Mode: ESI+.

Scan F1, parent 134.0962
{"mz_values": [61.0110,69.0700,74.0237,74.9375,79.0543,80.0495,81.0449,87.0262,88.0392,91.0540,92.9002,93.0697,94.0288,105.0333,105.0697,106.0651,107.0491,107.0851,112.0214,112.0393,113.0295,115.0545,115.9641,117.0696,119.0728,123.0789,132.0808,134.0963], "intensity_values": [3,2,5,3,7,3,2,4,1,2,1,3,1,3,5,18,4,2,4,3,1,1,1,4,2,8,1,100], "ann": ["","C5H9+","","","C6H7+","C5H6N+","","","","C7H7+","","C7H9+","","","C8H9+","C7H8N+","","C8H11+","","","","","","C9H9+","C8H9N+•","","","C9H12N+ (precursor)"]}
Interpretation: The ion is C9H12N+. RT 1.5 min.
Candidates for C9H11N [M+H]+, with the chance of each: 1,2,3,4-Tetrahydroquinoline, c1ccc2c(c1)CCCN2: 0.15; other: 0.85

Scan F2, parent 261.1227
{"mz_values": [70.0654,86.0963,98.0599,107.0491,136.0756,141.0654,146.0596,154.0735,155.0820,158.0598,175.0864,233.1281,261.1230], "intensity_values": [86,13,16,31,93,4,5,10,14,9,4,9,100], "ann": ["C4H8N+ pyrrolinium (proline/pyrrolidine immonium)","","C5H8NO+","C7H7O+ hydroxybenzyl","C8H10NO+ tyrosine immonium","","","C7H10N2O2+•","C7H11N2O2+ (piece *C1N=C(O)C2CCCN2C1=O)","","","C13H17N2O2+","C14H17N2O3+ (precursor)"]}
Interpretation: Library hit: cyclo(tyrosyl-prolyl); C14H16N2O3; [M+H]+; O=C1C(Cc2ccc(O)cc2)N=C(O)C2CCCN12. Compound class: Carboxylic acids and derivatives. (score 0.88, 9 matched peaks). RT 1.5 min.

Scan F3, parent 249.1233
{"mz_values": [84.0444,120.0807,124.0389,186.0911,187.0948,204.1017,249.1224], "intensity_values": [10,24,4,100,8,4,7], "ann": ["C4H6NO+","C8H10N+","C6H6NO2+","C12H12NO+","","C12H14NO2+","C13H17N2O3+ (precursor)"]}
Interpretation: Best formula C13H16N2O3 as [M+H]+; not identified further. RT 1.5 min.

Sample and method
Source given for the study: C57BL/6N
Instrument: Q Exactive
Time: surgery
Method: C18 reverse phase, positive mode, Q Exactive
Material: control food
Extract: methanol-water (1:1)
Latitude and longitude as deposited: 42.06 N, 87.67 W
Dataset: ONR Primary - Stool
